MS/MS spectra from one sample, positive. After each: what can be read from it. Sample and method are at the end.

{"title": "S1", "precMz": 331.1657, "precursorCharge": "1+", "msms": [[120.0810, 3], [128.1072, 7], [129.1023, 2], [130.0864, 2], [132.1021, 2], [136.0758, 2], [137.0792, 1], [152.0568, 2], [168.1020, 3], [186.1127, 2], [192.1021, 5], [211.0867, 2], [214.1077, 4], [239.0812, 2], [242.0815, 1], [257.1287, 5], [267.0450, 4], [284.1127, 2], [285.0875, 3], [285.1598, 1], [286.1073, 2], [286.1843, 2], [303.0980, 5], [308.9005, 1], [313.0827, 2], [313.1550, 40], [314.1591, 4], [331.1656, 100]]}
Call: Formula C18H22N2O4 ([M+H]+), rings plus double bonds: 9. No structure assigned. tR 2.8 min.
Peaks: 331.1656 = precursor | 313.1550 = C18H21N2O3+ (loss of H2O) | 286.1073 = C16H16NO4+ (loss of C2H7N) | 257.1287 = C15H17N2O2+ (loss of C3H6O2) | 214.1077 = C10H16NO4+ | 211.0867 = C13H11N2O+ | 192.1021 = C11H14NO2+ | 186.1127 = C9H16NO3+ | 168.1020 = C9H14NO2+ | 136.0758 = C8H10NO+ | 132.1021 = C6H14NO2+ | 130.0864 = C6H12NO2+ | 128.1072 = C7H14NO+ | 120.0810 = C8H10N+

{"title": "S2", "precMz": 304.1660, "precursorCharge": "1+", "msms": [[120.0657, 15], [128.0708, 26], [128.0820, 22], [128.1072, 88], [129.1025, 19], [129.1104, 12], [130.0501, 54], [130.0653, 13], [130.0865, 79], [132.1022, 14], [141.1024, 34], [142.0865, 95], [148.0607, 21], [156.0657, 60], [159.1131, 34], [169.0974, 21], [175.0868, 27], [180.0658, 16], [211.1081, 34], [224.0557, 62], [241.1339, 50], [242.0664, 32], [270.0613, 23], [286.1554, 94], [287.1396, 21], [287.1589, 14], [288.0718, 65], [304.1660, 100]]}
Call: C16H22N3O3+; most likely C16H21N3O3 as [M+H]+. No structure assigned. (p = 0.96). tR 0.7 min.
Peaks: 304.1660 = precursor | 287.1396 = C16H19N2O3+ (loss of NH3) | 286.1554 = C16H20N3O2+ (loss of H2O) | 241.1339 = C15H17N2O+ (loss of CH5NO2) | 211.1081 = C10H15N2O3+ (loss of C6H7N) | 180.0658 = C9H10NO3+ | 175.0868 = C10H11N2O+ | 169.0974 = C8H13N2O2+ | 159.1131 = C7H15N2O2+ | 156.0657 = C7H10NO3+ | 142.0865 = C7H12NO2+ | 141.1024 = C7H13N2O+ | 132.1022 = C6H14NO2+ | 130.0865 = C6H12NO2+ | 130.0653 = C9H8N+ | 130.0501 = C5H8NO3+ | 128.1072 = C7H14NO+ | 128.0820 = C5H10N3O+ | 128.0708 = C6H10NO2+ | 120.0657 = C4H10NO3+

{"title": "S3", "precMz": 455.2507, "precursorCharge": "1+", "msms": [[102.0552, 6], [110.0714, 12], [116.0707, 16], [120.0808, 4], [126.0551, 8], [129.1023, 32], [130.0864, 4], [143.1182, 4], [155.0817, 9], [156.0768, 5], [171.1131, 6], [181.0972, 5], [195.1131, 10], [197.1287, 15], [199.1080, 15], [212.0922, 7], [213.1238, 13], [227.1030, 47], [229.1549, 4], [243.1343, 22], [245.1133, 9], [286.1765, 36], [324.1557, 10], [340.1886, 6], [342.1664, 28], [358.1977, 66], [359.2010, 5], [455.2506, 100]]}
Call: C21H35N4O7+; most likely C21H34N4O7 as [M+H]+. No structure assigned. (p = 0.96). tR 2.2 min.
Peaks: 455.2506 = precursor | 358.1977 = C16H28N3O6+ (loss of C5H7NO) | 342.1664 = C15H24N3O6+ | 324.1557 = C15H22N3O5+ | 286.1765 = C13H24N3O4+ | 245.1133 = C10H17N2O5+ | 243.1343 = C11H19N2O4+ | 229.1549 = C11H21N2O3+ | 227.1030 = C10H15N2O4+ | 213.1238 = C10H17N2O3+ | 212.0922 = C10H14NO4+ | 199.1080 = C9H15N2O3+ | 197.1287 = C10H17N2O2+ | 195.1131 = C10H15N2O2+ | 181.0972 = C9H13N2O2+ | 171.1131 = C8H15N2O2+ | 156.0768 = C6H10N3O2+ | 155.0817 = C7H11N2O2+ | 143.1182 = C7H15N2O+ | 130.0864 = C6H12NO2+ | 126.0551 = C6H8NO2+ | 120.0808 = C8H10N+ | 116.0707 = C5H10NO2+ | 110.0714 = C5H8N3+ | 102.0552 = C4H8NO2+

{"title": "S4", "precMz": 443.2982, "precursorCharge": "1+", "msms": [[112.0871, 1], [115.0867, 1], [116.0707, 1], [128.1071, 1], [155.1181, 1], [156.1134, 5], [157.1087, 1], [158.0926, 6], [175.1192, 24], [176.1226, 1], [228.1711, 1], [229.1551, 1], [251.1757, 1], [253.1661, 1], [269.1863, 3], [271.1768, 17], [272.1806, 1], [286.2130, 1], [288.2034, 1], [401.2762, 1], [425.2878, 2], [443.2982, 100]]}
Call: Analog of IIR (CCC(C)C(N)C(=O)NC(C(=O)NC(CCCN=C(N)N)C(=O)O)C(C)CC); mass difference +42.0106, +C2H2O. (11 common, 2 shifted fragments) That gives C20H38N6O5 ([M+H]+). The formula is firmer than the structure. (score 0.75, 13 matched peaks). tR 2.8 min.
Peaks: 443.2982 = precursor | 288.2034 = C12H26N5O3+ | 271.1768 = C12H23N4O3+ | 269.1863 = C14H25N2O3+ | 253.1661 = C12H21N4O2+ | 175.1192 = C6H15N4O2+ | 158.0926 = C6H12N3O2+ | 157.1087 = C6H13N4O+ | 156.1134 = C7H14N3O+ | 128.1071 = C7H14NO+ | 116.0707 = C5H10NO2+ | 115.0867 = C5H11N2O+ | 112.0871 = C5H10N3+

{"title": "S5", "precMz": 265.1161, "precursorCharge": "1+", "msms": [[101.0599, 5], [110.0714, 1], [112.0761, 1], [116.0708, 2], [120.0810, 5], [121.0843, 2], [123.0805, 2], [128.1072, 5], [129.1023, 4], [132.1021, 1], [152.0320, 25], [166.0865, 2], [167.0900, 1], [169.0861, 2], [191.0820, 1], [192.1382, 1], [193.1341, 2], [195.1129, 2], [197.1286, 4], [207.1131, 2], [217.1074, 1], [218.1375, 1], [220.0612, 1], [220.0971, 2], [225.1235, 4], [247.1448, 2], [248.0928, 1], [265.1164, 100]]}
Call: C11H18N2NaO4+; most likely C11H18N2O4 as [M+Na]+. No structure assigned. (p = 0.95). tR 2.2 min.
Peaks: 265.1164 = precursor | 225.1235 = C11H17N2O3+ (loss of HNaO) | 207.1131 = C11H15N2O2+ (loss of H3NaO2) | 197.1286 = C10H17N2O2+ (loss of CHNaO2) | 195.1129 = C10H15N2O2+ (loss of CH3NaO2) | 191.0820 = C10H11N2O2+ (loss of CH7NaO2) | 169.0861 = C9H13O3+ (loss of C2H5N2NaO) | 166.0865 = C9H12NO2+ (loss of C2H6NNaO2) | 152.0320 = C5H7NNaO3+ | 132.1021 = C6H14NO2+ | 128.1072 = C7H14NO+ | 123.0805 = C8H11O+ | 120.0810 = C8H10N+ | 116.0708 = C5H10NO2+ | 112.0761 = C6H10NO+ | 101.0599 = C5H9O2+

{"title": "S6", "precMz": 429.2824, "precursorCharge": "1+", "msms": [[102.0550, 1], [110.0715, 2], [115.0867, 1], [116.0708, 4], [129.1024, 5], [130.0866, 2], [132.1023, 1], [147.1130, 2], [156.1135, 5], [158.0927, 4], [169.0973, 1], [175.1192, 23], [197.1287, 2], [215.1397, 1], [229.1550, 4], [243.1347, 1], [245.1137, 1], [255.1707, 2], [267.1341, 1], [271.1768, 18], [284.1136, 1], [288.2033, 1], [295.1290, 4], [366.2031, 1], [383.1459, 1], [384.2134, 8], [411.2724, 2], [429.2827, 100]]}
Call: C19H37N6O5+; most likely C19H36N6O5 as [M+H]+. No structure assigned. (p = 0.96). tR 2.0 min.
Peaks: 429.2827 = precursor | 411.2724 = C19H35N6O4+ (loss of H2O) | 288.2033 = C12H26N5O3+ | 271.1768 = C12H23N4O3+ | 267.1341 = C13H19N2O4+ | 255.1707 = C13H23N2O3+ | 245.1137 = C10H17N2O5+ | 243.1347 = C11H19N2O4+ | 229.1550 = C11H21N2O3+ | 215.1397 = C10H19N2O3+ | 197.1287 = C10H17N2O2+ | 175.1192 = C6H15N4O2+ | 169.0973 = C8H13N2O2+ | 158.0927 = C6H12N3O2+ | 156.1135 = C7H14N3O+ | 147.1130 = C6H15N2O2+ | 132.1023 = C6H14NO2+ | 130.0866 = C6H12NO2+ | 116.0708 = C5H10NO2+ | 115.0867 = C5H11N2O+ | 110.0715 = C5H8N3+ | 102.0550 = C4H8NO2+

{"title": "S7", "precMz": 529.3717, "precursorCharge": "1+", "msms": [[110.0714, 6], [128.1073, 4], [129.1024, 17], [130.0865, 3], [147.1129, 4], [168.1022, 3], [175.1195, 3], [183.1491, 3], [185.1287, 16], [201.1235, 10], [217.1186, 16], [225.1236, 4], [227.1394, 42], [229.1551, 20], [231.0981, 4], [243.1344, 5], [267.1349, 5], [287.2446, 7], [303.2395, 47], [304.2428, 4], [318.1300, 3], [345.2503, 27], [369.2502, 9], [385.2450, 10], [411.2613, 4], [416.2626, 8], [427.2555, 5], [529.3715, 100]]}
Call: C25H49N6O6+; most likely C25H48N6O6 as [M+H]+. No structure assigned. (p = 0.94). tR 2.0 min.
Peaks: 529.3715 = precursor | 427.2555 = C20H35N4O6+ | 416.2626 = C19H36N4O6+• | 411.2613 = C20H35N4O5+ | 385.2450 = C18H33N4O5+ | 369.2502 = C18H33N4O4+ | 345.2503 = C16H33N4O4+ | 303.2395 = C14H31N4O3+ | 287.2446 = C14H31N4O2+ | 243.1344 = C11H19N2O4+ | 229.1551 = C11H21N2O3+ | 227.1394 = C11H19N2O3+ | 225.1236 = C11H17N2O3+ | 217.1186 = C9H17N2O4+ | 201.1235 = C9H17N2O3+ | 185.1287 = C9H17N2O2+ | 183.1491 = C10H19N2O+ | 175.1195 = C6H15N4O2+ | 168.1022 = C9H14NO2+ | 147.1129 = C6H15N2O2+ | 130.0865 = C6H12NO2+ | 128.1073 = C7H14NO+ | 110.0714 = C5H8N3+
Ranked candidates for C25H48N6O6 [M+H]+: 5% CC(=O)NCCCCCNC(=O)CCC(=O)NCCCCCNC(=O)CCC(=O)N(O)CCCCCN (in silico) | 4% CC(=O)NCCCCCNC(=O)CCC(=O)N(O)CCCCCNC(=O)CCC(=O)NCCCCCN (in silico) | 3% CC(=O)NCCCCCNC(=O)CCC(=O)NCCCCCNC(=O)CCC(=O)NCCCCCNO | 88% none of these

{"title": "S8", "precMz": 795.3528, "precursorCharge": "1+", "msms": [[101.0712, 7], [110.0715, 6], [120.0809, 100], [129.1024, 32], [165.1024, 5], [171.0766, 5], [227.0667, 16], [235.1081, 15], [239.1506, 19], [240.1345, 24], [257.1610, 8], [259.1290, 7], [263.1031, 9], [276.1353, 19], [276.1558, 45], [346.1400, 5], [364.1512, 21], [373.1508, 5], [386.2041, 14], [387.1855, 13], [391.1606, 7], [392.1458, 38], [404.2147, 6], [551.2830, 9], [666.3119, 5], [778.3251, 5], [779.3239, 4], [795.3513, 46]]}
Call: C34H51N8O14+; most likely C34H50N8O14 as [M+H]+. No structure assigned. (p = 0.98). tR 1.8 min.
Peaks: 795.3513 = precursor | 779.3239 = C33H47N8O14+ (loss of CH4) | 778.3251 = C34H48N7O14+ (loss of NH3) | 276.1558 = C11H22N3O5+ | 276.1353 = C14H18N3O3+ | 259.1290 = C11H19N2O5+ | 257.1610 = C11H21N4O3+ | 240.1345 = C11H18N3O3+ | 239.1506 = C11H19N4O2+ | 235.1081 = C12H15N2O3+ | 227.0667 = C9H11N2O5+ | 171.0766 = C7H11N2O3+ | 165.1024 = C9H13N2O+ | 120.0809 = C8H10N+ | 110.0715 = C5H8N3+ | 101.0712 = C4H9N2O+

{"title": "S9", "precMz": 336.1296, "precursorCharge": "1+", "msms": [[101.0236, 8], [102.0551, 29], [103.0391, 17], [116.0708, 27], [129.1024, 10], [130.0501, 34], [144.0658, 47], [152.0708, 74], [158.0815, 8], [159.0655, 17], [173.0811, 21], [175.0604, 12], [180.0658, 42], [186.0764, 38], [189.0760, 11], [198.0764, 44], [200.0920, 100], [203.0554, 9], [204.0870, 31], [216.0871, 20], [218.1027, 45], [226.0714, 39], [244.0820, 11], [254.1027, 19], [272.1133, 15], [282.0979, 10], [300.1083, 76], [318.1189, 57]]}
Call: Ion formula C13H22NO9+; adduct and structure open. (p = 1.00). tR 0.6 min.
Peaks: 318.1189 = C13H20NO8+ (loss of H2O) | 300.1083 = C13H18NO7+ (loss of 2 H2O) | 282.0979 = C13H16NO6+ (loss of 3 H2O) | 272.1133 = C12H18NO6+ (loss of CH2O2 + H2O) | 254.1027 = C12H16NO5+ (loss of CH6O4) | 244.0820 = C10H14NO6+ (loss of C3H8O3) | 226.0714 = C10H12NO5+ | 218.1027 = C9H16NO5+ | 216.0871 = C9H14NO5+ | 204.0870 = C8H14NO5+ | 203.0554 = C8H11O6+ | 200.0920 = C9H14NO4+ | 198.0764 = C9H12NO4+ | 189.0760 = C8H13O5+ | 186.0764 = C8H12NO4+ | 180.0658 = C9H10NO3+ | 175.0604 = C7H11O5+ | 173.0811 = C8H13O4+ | 159.0655 = C7H11O4+ | 158.0815 = C7H12NO3+ | 152.0708 = C8H10NO2+ | 144.0658 = C6H10NO3+ | 130.0501 = C5H8NO3+ | 116.0708 = C5H10NO2+ | 103.0391 = C4H7O3+ | 102.0551 = C4H8NO2+ | 101.0236 = C4H5O3+

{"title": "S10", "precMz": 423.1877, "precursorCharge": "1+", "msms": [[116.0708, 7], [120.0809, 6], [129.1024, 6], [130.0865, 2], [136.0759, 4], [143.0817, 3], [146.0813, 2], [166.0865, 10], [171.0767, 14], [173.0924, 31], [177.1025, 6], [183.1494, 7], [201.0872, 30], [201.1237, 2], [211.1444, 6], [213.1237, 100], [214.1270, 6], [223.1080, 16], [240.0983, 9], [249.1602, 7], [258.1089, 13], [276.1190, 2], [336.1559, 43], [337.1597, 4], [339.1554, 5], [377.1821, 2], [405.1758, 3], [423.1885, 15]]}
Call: C19H27N4O7+; most likely C19H26N4O7 as [M+H]+. No structure assigned. (p = 0.99). tR 1.5 min.
Peaks: 423.1885 = precursor | 339.1554 = C16H23N2O6+ (loss of C3H4N2O) | 336.1559 = C16H22N3O5+ (loss of C3H5NO2) | 258.1089 = C10H16N3O5+ | 249.1602 = C14H21N2O2+ | 240.0983 = C10H14N3O4+ | 223.1080 = C11H15N2O3+ | 213.1237 = C10H17N2O3+ | 211.1444 = C11H19N2O2+ | 201.0872 = C8H13N2O4+ | 183.1494 = C10H19N2O+ | 177.1025 = C10H13N2O+ | 173.0924 = C7H13N2O3+ | 171.0767 = C7H11N2O3+ | 166.0865 = C9H12NO2+ | 136.0759 = C8H10NO+ | 120.0809 = C8H10N+ | 116.0708 = C5H10NO2+

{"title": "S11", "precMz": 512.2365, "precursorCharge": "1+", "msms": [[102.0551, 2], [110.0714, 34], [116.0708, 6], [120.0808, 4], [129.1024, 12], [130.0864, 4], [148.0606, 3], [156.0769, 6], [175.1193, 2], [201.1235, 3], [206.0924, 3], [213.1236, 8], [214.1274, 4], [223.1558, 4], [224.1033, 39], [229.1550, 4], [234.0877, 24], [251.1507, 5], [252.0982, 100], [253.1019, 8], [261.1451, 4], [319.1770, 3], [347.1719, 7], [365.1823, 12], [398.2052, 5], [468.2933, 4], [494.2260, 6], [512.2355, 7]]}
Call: C22H34N5O9+; most likely C22H33N5O9 as [M+H]+. No structure assigned. (p = 0.96). tR 2.1 min.
Peaks: 512.2355 = precursor | 494.2260 = C22H32N5O8+ (loss of H2O) | 252.0982 = C11H14N3O4+ | 251.1507 = C12H19N4O2+ | 234.0877 = C11H12N3O3+ | 224.1033 = C10H14N3O3+ | 213.1236 = C10H17N2O3+ | 156.0769 = C6H10N3O2+ | 116.0708 = C5H10NO2+ | 110.0714 = C5H8N3+

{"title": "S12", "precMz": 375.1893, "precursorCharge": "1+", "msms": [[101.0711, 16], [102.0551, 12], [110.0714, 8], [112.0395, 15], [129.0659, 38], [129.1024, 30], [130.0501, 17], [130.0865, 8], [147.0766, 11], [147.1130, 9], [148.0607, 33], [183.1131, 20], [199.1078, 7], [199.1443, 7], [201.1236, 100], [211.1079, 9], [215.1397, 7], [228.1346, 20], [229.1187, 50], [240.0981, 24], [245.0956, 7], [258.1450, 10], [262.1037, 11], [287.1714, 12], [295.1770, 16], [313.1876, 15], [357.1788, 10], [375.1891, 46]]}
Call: C15H27N4O7+; most likely C15H26N4O7 as [M+H]+. No structure assigned. (p = 0.94). tR 0.7 min.
Peaks: 375.1891 = precursor | 357.1788 = C15H25N4O6+ (loss of H2O) | 313.1876 = C14H25N4O4+ (loss of CH2O3) | 295.1770 = C14H23N4O3+ (loss of CH4O4) | 287.1714 = C12H23N4O4+ (loss of C3H4O3) | 262.1037 = C9H16N3O6+ | 258.1450 = C11H20N3O4+ | 240.0981 = C10H14N3O4+ | 229.1187 = C10H17N2O4+ | 228.1346 = C10H18N3O3+ | 215.1397 = C10H19N2O3+ | 211.1079 = C10H15N2O3+ | 201.1236 = C9H17N2O3+ | 199.1443 = C10H19N2O2+ | 199.1078 = C9H15N2O3+ | 183.1131 = C9H15N2O2+ | 148.0607 = C5H10NO4+ | 147.1130 = C6H15N2O2+ | 147.0766 = C5H11N2O3+ | 130.0865 = C6H12NO2+ | 130.0501 = C5H8NO3+ | 129.0659 = C5H9N2O2+ | 112.0395 = C5H6NO2+ | 110.0714 = C5H8N3+ | 102.0551 = C4H8NO2+ | 101.0711 = C4H9N2O+

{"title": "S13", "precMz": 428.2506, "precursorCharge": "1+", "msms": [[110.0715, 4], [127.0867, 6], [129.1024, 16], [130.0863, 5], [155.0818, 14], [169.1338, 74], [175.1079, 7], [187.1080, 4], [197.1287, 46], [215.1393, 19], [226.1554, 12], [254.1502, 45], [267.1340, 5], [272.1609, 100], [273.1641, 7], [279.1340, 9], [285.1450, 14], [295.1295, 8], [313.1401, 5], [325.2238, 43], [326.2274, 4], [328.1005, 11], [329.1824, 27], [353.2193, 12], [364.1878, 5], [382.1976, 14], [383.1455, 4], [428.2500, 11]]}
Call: C19H34N5O6+; most likely C19H33N5O6 as [M+H]+. No structure assigned. (p = 0.99). tR 1.4 min.
Peaks: 428.2500 = precursor | 382.1976 = C18H28N3O6+ (loss of CH6N2) | 364.1878 = C18H26N3O5+ (loss of CH8N2O) | 353.2193 = C17H29N4O4+ (loss of C2H5NO2) | 329.1824 = C14H25N4O5+ (loss of C5H9NO) | 325.2238 = C16H29N4O3+ | 313.1401 = C14H21N2O6+ | 295.1295 = C14H19N2O5+ | 285.1450 = C13H21N2O5+ | 279.1340 = C14H19N2O4+ | 272.1609 = C12H22N3O4+ | 267.1340 = C13H19N2O4+ | 254.1502 = C12H20N3O3+ | 226.1554 = C11H20N3O2+ | 215.1393 = C10H19N2O3+ | 197.1287 = C10H17N2O2+ | 187.1080 = C8H15N2O3+ | 175.1079 = C7H15N2O3+ | 169.1338 = C9H17N2O+ | 155.0818 = C7H11N2O2+ | 130.0863 = C6H12NO2+ | 127.0867 = C6H11N2O+ | 110.0715 = C5H8N3+
Ranked candidates for C19H33N5O6 [M+H]+: 16% CC(C)C(N)C(=O)NCC(=O)N1CCCC1C(=O)NC(C(=O)NCC(=O)O)C(C)C (in silico) | 5% CC(C)C(N)C(=O)N1CCCC1C(=O)NCC(=O)NC(C(=O)NCC(=O)O)C(C)C | 79% none of these

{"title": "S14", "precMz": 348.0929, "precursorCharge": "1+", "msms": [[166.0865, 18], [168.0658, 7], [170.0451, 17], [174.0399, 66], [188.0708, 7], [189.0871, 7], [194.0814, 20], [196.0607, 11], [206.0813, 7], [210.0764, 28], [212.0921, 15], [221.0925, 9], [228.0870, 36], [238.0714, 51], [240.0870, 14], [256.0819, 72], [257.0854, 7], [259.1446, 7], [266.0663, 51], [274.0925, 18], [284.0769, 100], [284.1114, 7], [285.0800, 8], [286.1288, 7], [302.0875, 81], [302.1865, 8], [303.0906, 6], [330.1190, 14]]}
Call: Tentative composition C13H18NO10+. (p = 0.82). tR 1.1 min.
Peaks: 302.0875 = C12H16NO8+ (loss of CH2O2) | 284.0769 = C12H14NO7+ (loss of CH2O2 + H2O) | 274.0925 = C11H16NO7+ (loss of C2H2O3) | 266.0663 = C12H12NO6+ (loss of CH6O4) | 256.0819 = C11H14NO6+ (loss of C2H4O4) | 240.0870 = C11H14NO5+ | 238.0714 = C11H12NO5+ | 228.0870 = C10H14NO5+ | 212.0921 = C10H14NO4+ | 210.0764 = C10H12NO4+ | 206.0813 = C11H12NO3+ | 196.0607 = C9H10NO4+ | 194.0814 = C10H12NO3+ | 188.0708 = C11H10NO2+ | 174.0399 = C6H8NO5+ | 170.0451 = C7H8NO4+ | 168.0658 = C8H10NO3+ | 166.0865 = C9H12NO2+

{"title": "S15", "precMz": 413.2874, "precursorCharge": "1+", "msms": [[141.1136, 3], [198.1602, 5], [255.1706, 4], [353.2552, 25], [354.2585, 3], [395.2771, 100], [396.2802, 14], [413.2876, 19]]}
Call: C19H36N6O4, seen as [M+H]+. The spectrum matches Leupeptin analogue LVR (or VLR), CC(=O)NC(CC(C)C)C(=O)NC(C(=O)NC(C=O)CCCN=C(N)N)C(C)C (MSI level 2). A positional isomer or stereoisomer could give the same spectrum. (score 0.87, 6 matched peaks). tR 2.7 min.
Peaks: 413.2876 = precursor | 395.2771 = C19H35N6O3+ (loss of H2O) | 353.2552 = C18H33N4O3+ (loss of CH4N2O) | 255.1706 = C13H23N2O3+ | 198.1602 = C10H20N3O+

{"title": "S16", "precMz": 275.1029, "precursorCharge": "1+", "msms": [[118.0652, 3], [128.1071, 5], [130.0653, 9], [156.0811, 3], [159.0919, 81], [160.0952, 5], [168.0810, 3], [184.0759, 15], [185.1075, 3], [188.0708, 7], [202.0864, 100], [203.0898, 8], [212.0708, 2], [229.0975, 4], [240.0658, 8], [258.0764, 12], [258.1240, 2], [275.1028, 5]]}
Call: C14H15N2O4+; most likely C14H14N2O4 as [M+H]+. No structure assigned. (p = 0.97). tR 2.4 min.
Peaks: 275.1028 = precursor | 258.0764 = C14H12NO4+ (loss of NH3) | 240.0658 = C14H10NO3+ (loss of H2O + NH3) | 202.0864 = C12H12NO2+ (loss of C2H3NO2) | 188.0708 = C11H10NO2+ (loss of C3H5NO2) | 184.0759 = C12H10NO+ (loss of C2H5NO3) | 159.0919 = C10H11N2+ | 130.0653 = C9H8N+
Ranked candidates for C14H14N2O4 [M+H]+: 31% CC1(C(=O)O)NC(C(=O)O)Cc2c1[nH]c1ccccc21 | 9% O=C(O)CC1NC(C(=O)O)Cc2c1[nH]c1ccccc21 (in silico) | 3% 3-(1H-indol-3-yl)-2-(2-oxopropanoylamino)propanoic acid, CC(=O)C(=O)NC(Cc1c[nH]c2ccccc12)C(=O)O (in silico) | 57% none of these

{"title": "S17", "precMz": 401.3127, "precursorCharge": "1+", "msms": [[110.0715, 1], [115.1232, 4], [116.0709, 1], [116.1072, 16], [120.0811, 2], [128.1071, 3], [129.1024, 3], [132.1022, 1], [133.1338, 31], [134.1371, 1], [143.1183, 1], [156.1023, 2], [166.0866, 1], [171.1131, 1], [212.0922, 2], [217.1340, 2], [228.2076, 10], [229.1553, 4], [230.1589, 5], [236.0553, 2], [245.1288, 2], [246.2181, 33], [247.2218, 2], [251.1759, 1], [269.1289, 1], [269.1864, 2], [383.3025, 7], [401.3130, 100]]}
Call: C20H41N4O4+; most likely C20H40N4O4 as [M+H]+. No structure assigned. (p = 0.97). tR 2.6 min.
Peaks: 401.3130 = precursor | 383.3025 = C20H39N4O3+ (loss of H2O) | 269.1864 = C14H25N2O3+ | 246.2181 = C12H28N3O2+ | 229.1553 = C11H21N2O3+ | 228.2076 = C12H26N3O+ | 217.1340 = C13H17N2O+ | 212.0922 = C10H14NO4+ | 156.1023 = C8H14NO2+ | 143.1183 = C7H15N2O+ | 133.1338 = C6H17N2O+ | 132.1022 = C6H14NO2+ | 128.1071 = C7H14NO+ | 120.0811 = C8H10N+ | 116.1072 = C6H14NO+ | 116.0709 = C5H10NO2+ | 115.1232 = C6H15N2+

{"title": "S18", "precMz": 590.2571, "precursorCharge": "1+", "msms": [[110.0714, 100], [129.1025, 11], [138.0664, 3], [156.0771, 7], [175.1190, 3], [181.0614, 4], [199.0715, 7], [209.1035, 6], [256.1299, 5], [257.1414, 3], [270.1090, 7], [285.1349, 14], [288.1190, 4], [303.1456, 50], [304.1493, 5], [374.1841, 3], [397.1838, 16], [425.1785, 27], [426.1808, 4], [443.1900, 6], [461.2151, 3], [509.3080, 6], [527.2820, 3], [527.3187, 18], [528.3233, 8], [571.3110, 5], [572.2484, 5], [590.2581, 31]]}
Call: C26H36N7O9+; most likely C26H35N7O9 as [M+H]+. No structure assigned. (p = 0.97). tR 2.0 min.
Peaks: 590.2581 = precursor | 572.2484 = C26H34N7O8+ (loss of H2O) | 443.1900 = C17H27N6O8+ | 425.1785 = C17H25N6O7+ | 397.1838 = C16H25N6O6+ | 209.1035 = C9H13N4O2+ | 199.0715 = C8H11N2O4+ | 156.0771 = C6H10N3O2+ | 110.0714 = C5H8N3+
Ranked candidates for C26H35N7O9 [M+H]+: 21% CC(NC(=O)C(CO)NC(=O)C(N)CCC(=O)O)C(=O)NC(Cc1cnc[nH]1)C(=O)NC(Cc1ccccc1)C(=O)O (in silico) | 79% none of these

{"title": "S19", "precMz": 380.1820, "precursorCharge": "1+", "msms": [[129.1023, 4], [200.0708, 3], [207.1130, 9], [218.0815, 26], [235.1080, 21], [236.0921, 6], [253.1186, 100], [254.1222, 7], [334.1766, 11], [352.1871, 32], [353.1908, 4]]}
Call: C18H26N3O6+; most likely C18H25N3O6 as [M+H]+. No structure assigned. (p = 0.99). tR 2.1 min.
Peaks: 352.1871 = C17H26N3O5+ (loss of CO) | 334.1766 = C17H24N3O4+ (loss of CH2O2) | 253.1186 = C12H17N2O4+ | 236.0921 = C12H14NO4+ | 235.1080 = C12H15N2O3+ | 218.0815 = C12H12NO3+ | 207.1130 = C11H15N2O2+

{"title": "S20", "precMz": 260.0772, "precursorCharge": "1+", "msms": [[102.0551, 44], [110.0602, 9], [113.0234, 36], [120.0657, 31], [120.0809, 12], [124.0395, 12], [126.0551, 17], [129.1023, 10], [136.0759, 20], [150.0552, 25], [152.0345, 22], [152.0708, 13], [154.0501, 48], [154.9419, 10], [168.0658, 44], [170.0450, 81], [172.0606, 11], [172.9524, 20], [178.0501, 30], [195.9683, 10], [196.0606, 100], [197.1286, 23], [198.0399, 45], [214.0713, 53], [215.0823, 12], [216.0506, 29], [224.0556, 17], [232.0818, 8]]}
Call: Ion formula C10H14NO7+; adduct and structure open. (p = 0.99). tR 1.6 min.
Peaks: 232.0818 = C9H14NO6+ (loss of CO) | 224.0556 = C10H10NO5+ (loss of 2 H2O) | 216.0506 = C8H10NO6+ (loss of C2H4O) | 214.0713 = C9H12NO5+ (loss of CH2O2) | 198.0399 = C8H8NO5+ (loss of C2H6O2) | 196.0606 = C9H10NO4+ (loss of CH2O2 + H2O) | 178.0501 = C9H8NO3+ (loss of CH6O4) | 172.0606 = C7H10NO4+ (loss of C3H4O3) | 170.0450 = C7H8NO4+ (loss of C3H6O3) | 168.0658 = C8H10NO3+ (loss of C2H4O4) | 154.0501 = C7H8NO3+ | 152.0708 = C8H10NO2+ | 152.0345 = C7H6NO3+ | 150.0552 = C8H8NO2+ | 136.0759 = C8H10NO+ | 126.0551 = C6H8NO2+ | 124.0395 = C6H6NO2+ | 120.0809 = C8H10N+ | 120.0657 = C4H10NO3+ | 113.0234 = C5H5O3+ | 110.0602 = C6H8NO+ | 102.0551 = C4H8NO2+

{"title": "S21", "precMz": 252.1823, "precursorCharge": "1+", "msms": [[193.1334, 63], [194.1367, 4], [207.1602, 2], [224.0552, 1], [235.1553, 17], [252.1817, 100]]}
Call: C12H22N5O+; most likely C12H21N5O as [M+H]+. No structure assigned. (p = 0.98). tR 1.9 min.
Peaks: 252.1817 = precursor | 235.1553 = C12H19N4O+ (loss of NH3) | 193.1334 = C11H17N2O+ (loss of CH5N3)
Ranked candidates for C12H21N5O [M+H]+: 21% Arglecin, CC(C)Cc1ncc(CCCNC(=N)N)[nH]c1=O | 8% CC(C)C1C(=O)C(CCCNC(=N)N)=NC=C1N | 3% C=C1NC(CCCN=C(N)N)C(=O)N2CCCC12 (in silico) | 68% none of these

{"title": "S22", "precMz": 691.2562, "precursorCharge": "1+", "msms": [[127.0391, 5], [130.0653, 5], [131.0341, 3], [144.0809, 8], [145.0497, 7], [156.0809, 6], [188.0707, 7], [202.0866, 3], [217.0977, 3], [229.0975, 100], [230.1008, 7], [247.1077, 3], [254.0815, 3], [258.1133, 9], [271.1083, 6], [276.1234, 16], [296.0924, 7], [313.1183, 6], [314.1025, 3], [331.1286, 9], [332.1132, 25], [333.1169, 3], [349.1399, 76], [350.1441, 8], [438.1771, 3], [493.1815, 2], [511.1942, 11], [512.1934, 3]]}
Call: C29H43N2O17+; most likely C29H42N2O17 as [M+H]+. No structure assigned. (p = 0.93). tR 0.9 min.
Peaks: 511.1942 = C23H31N2O11+ | 349.1399 = C17H21N2O6+ | 332.1132 = C17H18NO6+ | 331.1286 = C17H19N2O5+ | 313.1183 = C17H17N2O4+ | 296.0924 = C17H14NO4+ | 276.1234 = C15H18NO4+ | 271.1083 = C15H15N2O3+ | 258.1133 = C15H16NO3+ | 229.0975 = C13H13N2O2+ | 188.0707 = C11H10NO2+ | 156.0809 = C11H10N+ | 145.0497 = C6H9O4+ | 144.0809 = C10H10N+ | 130.0653 = C9H8N+ | 127.0391 = C6H7O3+

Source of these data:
Source: Streptomyces sp. BK038
Instrument: Q Exactive
Preparation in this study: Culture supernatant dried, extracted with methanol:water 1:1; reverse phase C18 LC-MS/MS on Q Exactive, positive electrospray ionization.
Sample metadata: medium: R2A; extract: methanol-water (1:1); material: culture supernatant; strain: Streptomyces sp. BK038; method: C18 reverse phase, positive mode, Q Exactive
Title: Populus trees 153 microbial isolates
Keywords: Populus tree, Plant-microbiome
